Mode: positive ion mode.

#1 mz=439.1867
strong [over 25%]	365.1501 [C21H21N2O4+ loss of C3H6O2] 323.1394 [C19H19N2O3+] 397.1761 [C22H25N2O5+ loss of C2H2O] 361.1559 [C22H21N2O3+ loss of C2H6O3]
weak [up to 25%]	421.1776 [C24H25N2O5+ loss of H2O] 407.1601 [C23H23N2O5+ loss of CH4O] 337.1532 [C17H23NO6+•] 95.0494 [C6H7O+] 107.0856 [C8H11+] 305.1272 133.1017 [C10H13+] 347.1402 [C21H19N2O3+ loss of C3H8O3] 243.1129 [C14H15N2O2+] 93.0699 [C7H9+] 311.1387 [C18H19N2O3+] 119.0858 [C9H11+] 404.2148 161.0962 [C11H13O+] 389.1514 123.0807 [C8H11O+] 105.0700 [C8H9+] 109.1013 [C8H13+]
Result: Likely formula C24H26N2O6 ([M+H]+, ion C24H27N2O6+). Retention time: 498 s.

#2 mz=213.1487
strong [over 25%]	195.1382 [C12H19O2+ loss of H2O] 125.0598 [C7H9O2+ loss of C5H12O] 121.1013 [C9H13+ loss of C3H8O3]
weak [up to 25%]	139.0755 [C8H11O2+ loss of C4H10O] 213.1493 [C12H21O3+ precursor] 83.0858 [C6H11+] 167.1433 [C11H19O+ loss of CH2O2] 139.1119 [C9H15O+ loss of C3H6O2] 149.1327 [C11H17+ loss of CH2O2 + H2O] 177.1275 [C12H17O+ loss of 2 H2O] 97.0649 [C6H9O+] 93.0700 [C7H9+] 111.0806 [C7H11O+] 107.0856 [C8H11+] 95.0856 [C7H11+] 83.0130 [C4H3O2+] 81.0701 [C6H9+] 135.1169 [C10H15+ loss of C2H6O3] 111.1169 [C8H15+] 101.0235 [C4H5O3+] 123.0805 [C8H11O+ loss of C4H10O2] 137.0963 [C9H13O+ loss of C3H8O2]
Result: Likely formula C12H20O3 ([M+H]+, ion C12H21O3+). Retention time: 513 s.

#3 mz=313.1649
strong [over 25%]	183.1019 [C10H15O3+] 121.1013 [C9H13+] 193.0861 [C11H13O3+] 141.0547 [C7H9O3+] 141.0912 [C8H13O2+] 115.0391 [C5H7O3+] 123.0806 [C8H11O+] 295.1547 [C16H23O5+ loss of H2O]
weak [up to 25%]	199.1329 [C11H19O3+] 109.0650 [C7H9O+] 217.1228 [C14H17O2+ loss of C2H8O4] 139.1119 [C9H15O+] 97.0649 [C6H9O+] 267.1586 [C15H23O4+ loss of CH2O2] 235.1325 [C14H19O3+ loss of C2H6O3] 211.0952 81.0702 [C6H9+] 95.0855 [C7H11+] 175.1118 [C12H15O+] 113.0598 [C6H9O2+] 149.0961 [C10H13O+] 87.0444 [C4H7O2+]
Result: Likely formula C16H24O6 ([M+H]+, ion C16H25O6+). Retention time: 499 s.

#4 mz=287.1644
strong [over 25%]	287.1644 [C18H23O3+ precursor] 231.1019 [C14H15O3+ loss of C4H8] 245.1539 [C16H21O2+ loss of C2H2O]
weak [up to 25%]	83.0493 [C5H7O+] 161.0962 [C11H13O+] 269.1538 [C18H21O2+ loss of H2O] 205.1225 [C13H17O2+ loss of C5H6O] 203.1437 [C14H19O+ loss of C4H4O2] 85.0286 [C4H5O2+] 227.1434 [C16H19O+ loss of C2H4O2] 203.1067 [C13H15O2+ loss of C5H8O] 145.1014 [C11H13+] 241.1590 [C17H21O+ loss of CH2O2] 229.1227 [C15H17O2+ loss of C3H6O] 159.1171 [C12H15+] 191.0705 [C11H11O3+ loss of C7H12] 149.0964 [C10H13O+] 187.1117 [C13H15O+] 227.1065 [C15H15O2+ loss of C3H8O] 189.0911 [C12H13O2+ loss of C6H10O] 109.0649 [C7H9O+] 269.1181
Result: Composition C18H23O3+; not identified further. Retention time: 490 s.

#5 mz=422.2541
strong [over 25%]	223.1331 [C13H19O3+] 135.0805 [C9H11O+] 179.1068 [C11H15O2+]
weak [up to 25%]	107.0492 [C7H7O+] 354.2431
Result: Composition C23H36NO6+; not identified further. Likely class: Benzene and substituted derivatives. Retention time: 486 s.

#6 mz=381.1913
strong [over 25%]	99.0806 [C6H11O+] 381.1912 [C20H29O7+ precursor] 81.0701 [C6H9+] 85.0650 [C5H9O+] 149.0233 [C8H5O3+] 117.0913 [C6H13O2+] 107.0858 [C8H11+]
weak [up to 25%]	364.1836 95.0857 [C7H11+] 119.0857 [C9H11+] 346.1722 159.1174 [C12H15+] 121.1014 [C9H13+] 109.0650 [C7H9O+] 135.0807 [C9H11O+] 161.0966 [C11H13O+] 346.2108 83.0858 [C6H11+] 145.1017 [C11H13+] 133.1013 [C10H13+] 79.0545 [C6H7+] 137.0964 [C9H13O+]
Result: Composition C20H29O7+; not identified further. Retention time: 506 s.

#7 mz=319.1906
strong [over 25%]	319.1909 [C19H27O4+ precursor] 301.1802 [C19H25O3+ loss of H2O] 287.1647 [C18H23O3+ loss of CH4O] 301.1441 163.1119 [C11H15O+] 283.1696 [C19H23O2+ loss of 2 H2O] 145.1013 [C11H13+] 227.1432 [C16H19O+ loss of C3H8O3] 259.1687 [C17H23O2+ loss of C2H4O2] 107.0857 [C8H11+]
weak [up to 25%]	157.1012 [C12H13+] 241.1221 [C16H17O2+ loss of C3H10O2] 171.1171 [C13H15+] 184.1781 209.1332 [C16H17+] 259.1329 [C16H19O3+ loss of C3H8O] 273.1528 99.0442 [C5H7O2+] 213.1278 [C15H17O+] 273.1809 255.1747 [C18H23O+ loss of CH2O2 + H2O] 159.1174 [C12H15+]
Result: Composition C19H27O4+; not identified further. Retention time: 495 s.

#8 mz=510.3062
strong [over 25%]	223.1332 [C13H19O3+] 135.0806 [C9H11O+] 267.1594 [C15H23O4+] 179.1069 [C11H15O2+]
weak [up to 25%]	89.0599 133.0861 311.1855 [C17H27O5+] 161.0964 [C11H13O+]
Result: Likely formula C27H40O8 ([M+NH4]+, ion C27H44NO8+). Likely class: Benzene and substituted derivatives. Retention time: 496 s.
Chance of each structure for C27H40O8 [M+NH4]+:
  0.25 CC(C)(c1ccc(OCCOCCOCCO)cc1)c1ccc(OCCOCCOCCO)cc1
  0.08 CC(C)(c1ccc(OCCOCCO)cc1)c1ccc(OCCOCCOCCOCCO)cc1 (in silico)
  0.04 CCC(c1ccc(OCCOCCOCCO)cc1)c1ccc(OCCOCCOCCO)cc1
  0.63 other

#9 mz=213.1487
strong [over 25%]	85.0650 [C5H9O+] 167.1432 [C11H19O+ loss of CH2O2] 93.0700 [C7H9+] 195.1382 [C12H19O2+ loss of H2O]
weak [up to 25%]	139.0755 [C8H11O2+ loss of C4H10O] 213.1478 [C12H21O3+ precursor] 149.1327 [C11H17+ loss of CH2O2 + H2O] 111.0806 [C7H11O+] 107.0855 [C8H11+] 177.1276 [C12H17O+ loss of 2 H2O]
Result: Likely formula C12H20O3 ([M+H]+, ion C12H21O3+). Retention time: 490 s.

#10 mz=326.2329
strong [over 25%]	158.1178 [C8H16NO2+]
weak [up to 25%]	176.1283 [C8H18NO3+] 326.2323 [C18H32NO4+ precursor] 140.1071 [C8H14NO+] 133.1013 [C10H13+] 308.2224 [C18H30NO3+ loss of H2O] 224.1284 [C12H18NO3+] 95.0857 [C7H11+] 151.1119 [C10H15O+] 291.1588 81.0702 [C6H9+] 291.1948 107.0856 [C8H11+] 180.1385 [C11H18NO+] 309.1689 93.0700 [C7H9+] 105.0700 [C8H9+] 242.1389 [C12H20NO4+ loss of C6H12] 109.1013 [C8H13+] 123.0807 [C8H11O+] 263.1640 [C16H23O3+ loss of C2H9NO] 91.0543 [C7H7+]
Result: Composition C18H32NO4+; not identified further. Retention time: 487 s.

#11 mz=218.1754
strong [over 25%]	156.1386 [C9H18NO+ loss of C2H6O2] 174.1492 [C9H20NO2+ loss of C2H4O]
weak [up to 25%]	100.0758 [C5H10NO+] 88.0217 118.0864 [C5H12NO2+] 218.1756 [C11H24NO3+ precursor] 123.1170 [C9H15+ loss of C2H9NO3] 187.1332 [C10H19O3+ loss of CH5N] 200.1649 [C11H22NO2+ loss of H2O]
Result: Composition C11H24NO3+; not identified further. Retention time: 504 s.

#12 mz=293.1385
strong [over 25%]	215.1072 [C14H15O2+ loss of C2H6O3] 275.1642 293.1385 [C16H21O5+ precursor] 261.1124 [C15H17O4+ loss of CH4O] 243.1021 [C15H15O3+ loss of CH6O2] 233.1172 [C14H17O3+ loss of C2H4O2] 275.1282 [C16H19O4+ loss of H2O] 261.1486 173.0961 [C12H13O+] 215.1428 [C15H19O+ loss of CH2O4] 187.1121 [C13H15O+] 159.1169 [C12H15+] 219.1378 [C14H19O2+ loss of C2H2O3] 107.0856 [C8H11+] 233.1534 109.1014 [C8H13+] 201.1275 [C14H17O+ loss of C2H4O4] 173.1326 [C13H17+] 145.1015 [C11H13+] 201.0911 [C13H13O2+ loss of C3H8O3] 247.1694 121.1014 [C9H13+]
Result: Composition C16H21O5+; not identified further. Retention time: 488 s.

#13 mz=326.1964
strong [over 25%]	158.1177 [C8H16NO2+] 87.0806 [C5H11O+] 308.1859 [C17H26NO4+ loss of H2O] 266.1754 [C15H24NO3+ loss of C2H4O2] 224.1283 [C12H18NO3+] 291.1591 [C17H23O4+ loss of H2O + NH3] 277.1437 [C16H21O4+ loss of CH7NO] 309.1695 [C17H25O5+ loss of NH3]
weak [up to 25%]	291.1955 176.1283 [C8H18NO3+] 242.1388 [C12H20NO4+ loss of C5H8O] 140.1070 133.1012 [C10H13+] 109.1013 [C8H13+] 95.0857 [C7H11+] 231.1385 [C15H19O2+ loss of C2H9NO3] 263.1641 [C16H23O3+ loss of CH5NO2] 107.0856 [C8H11+] 259.1331 [C16H19O3+ loss of CH9NO2] 308.2227 192.1386 [C12H18NO+] 245.1539 [C16H21O2+ loss of CH7NO3]
Result: Composition C17H28NO5+; not identified further. Retention time: 485 s.

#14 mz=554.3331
strong [over 25%]	267.1594 [C15H23O4+] 311.1858 [C17H27O5+] 135.0806 [C9H11O+] 89.0599 [C4H9O2+] 133.0861 [C6H13O3+] 161.0962 [C11H13O+]
weak [up to 25%]	223.1330 [C13H19O3+] 205.1227 [C13H17O2+] 95.0494 [C6H7O+] 133.1011 [C10H13+] 119.0854 [C9H11+] 109.0648 [C7H9O+] 145.1014 [C11H13+] 121.0650 [C8H9O+] 107.0856 [C8H11+] 95.0855 [C7H11+] 93.0699 [C7H9+] 123.0804 [C8H11O+] 159.0806 [C11H11O+] 105.0701 [C8H9+] 109.1011 [C8H13+] 133.0645 [C9H9O+]
Result: Likely formula C29H44O9 ([M+NH4]+, ion C29H48NO9+). Likely class: Benzene and substituted derivatives. Retention time: 501 s.
Chance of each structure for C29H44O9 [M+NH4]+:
  0.16 CC(C)(c1ccc(OCCOCCOCCO)cc1)c1ccc(OCCOCCOCCOCCO)cc1 (in silico)
  0.06 CC(C)(c1ccc(OCCOCCOCCO)cc1)c1ccc(OCCOCCOCCO)c(CCO)c1
  0.78 other

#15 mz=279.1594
strong [over 25%]	205.1226 [C13H17O2+ loss of C3H6O2]
weak [up to 25%]	279.1592 [C16H23O4+ precursor] 219.1381 [C14H19O2+ loss of C2H4O2] 149.0235 [C8H5O3+] 163.0756 [C10H11O2+] 261.1489 [C16H21O3+ loss of H2O] 247.1339 [C15H19O3+ loss of CH4O] 233.1535 [C15H21O2+ loss of CH2O2] 159.1169 [C12H15+] 201.1276 [C14H17O+ loss of C2H6O3] 265.1440 [C15H21O4+ loss of CH2] 119.0856 [C9H11+] 133.1012 [C10H13+] 155.1065 [C9H15O2+] 145.1013 [C11H13+] 173.1324 [C13H17+] 187.1122 [C13H15O+ loss of C3H8O3] 121.1014 [C9H13+] 95.0857 [C7H11+]
Result: Likely formula C16H22O4 ([M+H]+, ion C16H23O4+). Retention time: 507 s.

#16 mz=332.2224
strong [over 25%]	248.1649 [C15H22NO2+ loss of C5H8O] 332.2233 [C20H30NO3+ precursor] 85.0650 [C5H9O+] 315.1595 251.1646 [C15H23O3+ loss of C5H7N]
weak [up to 25%]	223.1324 [C13H19O3+] 265.1435 269.1528 205.1227 [C13H17O2+] 297.1496 270.2789 157.0866 [C8H13O3+] 237.1485 [C14H21O3+ loss of C6H9N] 88.0757 [C4H10NO+] 314.2110 [C20H28NO2+ loss of H2O] 159.1170 [C12H15+] 314.1802 145.1013 [C11H13+] 167.1074 [C10H15O2+] 187.1125 [C13H15O+] 121.1015 [C9H13+] 91.0542 [C7H7+]
Result: Composition C20H30NO3+; not identified further. Retention time: 501 s.

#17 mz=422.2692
strong [over 25%]	179.1069 [C11H15O2+] 135.0806 [C9H11O+] 422.2696 [C27H36NO3+ precursor]
weak [up to 25%]	223.1331 [C13H19O3+] 267.1595
Result: Tentative composition C27H36NO3+. Retention time: 488 s.

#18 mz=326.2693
strong [over 25%]	308.2586 [C19H34NO2+ loss of H2O] 111.0442 [C6H7O2+] 155.1068 [C9H15O2+] 181.1588 [C12H21O+] 82.0654 [C5H8N+] 309.1698 291.1595
weak [up to 25%]	277.1433 110.0602 [C6H8NO+] 309.1330 263.1644 291.1955 231.1381 95.0856 [C7H11+] 273.1852 290.2482 [C19H32NO+ loss of 2 H2O] 80.0497 [C5H6N+] 259.1331 245.1540 81.0702 [C6H9+] 97.0648 [C6H9O+] 233.1535
Result: Composition C19H36NO3+; not identified further. Retention time: 498 s.

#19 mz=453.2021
strong [over 25%]	150.0916 [C9H12NO+] 316.1184 [C17H18NO5+]
weak [up to 25%]	379.1657 [C22H23N2O4+ loss of C3H6O2] 230.0817 [C13H12NO3+] 242.0814 [C14H12NO3+] 284.0920 [C16H14NO4+] 411.1924 [C23H27N2O5+ loss of C2H2O] 453.1958 93.0701 [C7H9+]
Result: Likely formula C25H28N2O6 ([M+H]+, ion C25H29N2O6+). Retention time: 505 s.

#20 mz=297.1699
strong [over 25%]	129.0548 [C6H9O3+] 101.0599 [C5H9O2+] 265.1439 [C15H21O4+ loss of CH4O] 219.1383 [C14H19O2+ loss of C2H6O3] 247.1333 [C15H19O3+ loss of CH6O2] 237.1487 [C14H21O3+ loss of C2H4O2]
weak [up to 25%]	151.1120 [C10H15O+] 95.0493 [C6H7O+] 177.0912 [C11H13O2+] 279.2795 115.0391 [C5H7O3+] 280.1634 209.0810 [C11H13O4+ loss of C5H12O] 297.1708 [C16H25O5+ precursor] 205.1225 [C13H17O2+ loss of C3H8O3]
Result: Composition C16H25O5+; not identified further. Retention time: 489 s.

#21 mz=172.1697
strong [over 25%]	172.1697 [C10H22NO+ precursor]
weak [up to 25%]	130.1592 [C8H20N+ loss of C2H2O] 116.1071 [C6H14NO+ loss of C4H8] 101.1155 100.1122 [C6H14N+ loss of C4H8O]
Result: Likely formula C10H21NO ([M+H]+, ion C10H22NO+). Likely class: Carboxylic acids and derivatives. Retention time: 497 s.
Chance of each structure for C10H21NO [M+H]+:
  0.28 N,N-Dibutylacetamide, CCCCN(CCCC)C(C)=O
  0.72 other

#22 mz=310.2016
strong [over 25%]	266.2119 [C16H28NO2+ loss of CO2]
weak [up to 25%]	278.1394 292.1906 [C17H26NO3+ loss of H2O] 246.1128 293.1746 [C17H25O4+ loss of NH3] 218.1177 275.1644 [C17H23O3+ loss of H2O + NH3] 221.1539 [C14H21O2+ loss of C3H7NO2] 95.0493 [C6H7O+] 310.2025 [C17H28NO4+ precursor] 247.1698 [C16H23O2+ loss of CH5NO2] 219.1382 [C14H19O2+ loss of C3H9NO2] 257.1540 [C17H21O2+ loss of 2 H2O + NH3] 293.1384 233.1533 [C15H21O2+ loss of C2H7NO2] 190.0866 203.1431 [C14H19O+] 123.0442 [C7H7O2+] 107.0857 [C8H11+] 261.1486 [C16H21O3+ loss of CH7NO] 135.0806 [C9H11O+] 95.0856 [C7H11+]
Result: Composition C17H28NO4+; not identified further. Retention time: 510 s.

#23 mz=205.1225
strong [over 25%]	205.1224 [C13H17O2+ precursor]
weak [up to 25%]	159.1171 [C12H15+ loss of CH2O2] 145.1014 [C11H13+ loss of C2H4O2] 187.1120 [C13H15O+ loss of H2O] 177.1277 [C12H17O+ loss of CO] 131.0856 [C10H11+ loss of C3H6O2] 163.1118 [C11H15O+ loss of C2H2O] 163.0756 [C10H11O2+ loss of C3H6] 121.0647 [C8H9O+ loss of C5H8O] 135.0807 [C9H11O+ loss of C4H6O] 105.0701 [C8H9+] 93.0700 [C7H9+] 119.0858 [C9H11+ loss of C4H6O2] 117.0698 [C9H9+ loss of C4H8O2] 145.0650 [C10H9O+ loss of C3H8O] 107.0857 [C8H11+ loss of C5H6O2] 172.0882 [C12H12O+•] 121.1013 [C9H13+ loss of C4H4O2] 91.0542 [C7H7+] 177.0910 [C11H13O2+ loss of C2H4] 147.0806 [C10H11O+ loss of C3H6O] 149.0598 [C9H9O2+ loss of C4H8]
Result: Composition C13H17O2+; not identified further. Retention time: 495 s.

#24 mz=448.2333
strong [over 25%]	129.0548 [C6H9O3+] 209.1174 [C12H17O3+] 135.0806 [C9H11O+]
weak [up to 25%]	263.1274 [C15H19O4+] 173.0963 [C12H13O+] 413.1892 431.2016 191.1072 [C12H15O2+] 161.0964 [C11H13O+] 385.1980 93.0700 [C7H9+] 109.1016 [C8H13+] 119.0860 [C9H11+] 112.1121 95.0493 [C6H7O+] 107.0855 [C8H11+] 353.1750 [C22H25O4+ loss of C2H9NO3] 395.2292 157.1008 [C12H13+] 95.0857 [C7H11+] 367.1899 [C23H27O4+ loss of CH7NO3]
Result: Likely formula C24H30O7 ([M+NH4]+, ion C24H34NO7+). Likely class: Benzene and substituted derivatives. Retention time: 496 s.
Chance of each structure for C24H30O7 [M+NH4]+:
  0.16 C=CC(=O)OCC(O)COc1ccc(C(C)(C)c2ccc(OCC(O)CO)cc2)cc1 (in silico)
  0.84 other

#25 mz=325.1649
strong [over 25%]	233.1175 [C14H17O3+ loss of C3H8O3] 137.0599 [C8H9O2+] 205.1226 [C13H17O2+] 251.1279 [C14H19O4+ loss of C3H6O2] 167.0706 [C9H11O3+] 257.1175 [C16H17O3+ loss of CH8O3]
weak [up to 25%]	275.1282 [C16H19O4+ loss of CH6O2] 177.0913 [C11H13O2+] 215.1069 [C14H15O2+] 127.0756 [C7H11O2+] 109.0650 [C7H9O+] 293.1394 [C16H21O5+ loss of CH4O] 229.1228 [C15H17O2+ loss of C2H8O4] 187.1118 [C13H15O+] 139.0754 [C8H11O2+] 97.0649 [C6H9O+] 115.0755 [C6H11O2+] 311.1492 [C16H23O6+ loss of CH2] 81.0701 [C6H9+] 125.0598 [C7H9O2+] 99.0442 [C5H7O2+] 307.1545 [C17H23O5+ loss of H2O]
Result: Likely formula C17H24O6 ([M+H]+, ion C17H25O6+). Retention time: 483 s.

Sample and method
Source given for the study: Ocean Environmental Samples
Acquired on: Q Exactive
Sample metadata: method: Q Exactive LC-MS
Title: 220420 PlumesBlooms EnvMetabOrbi
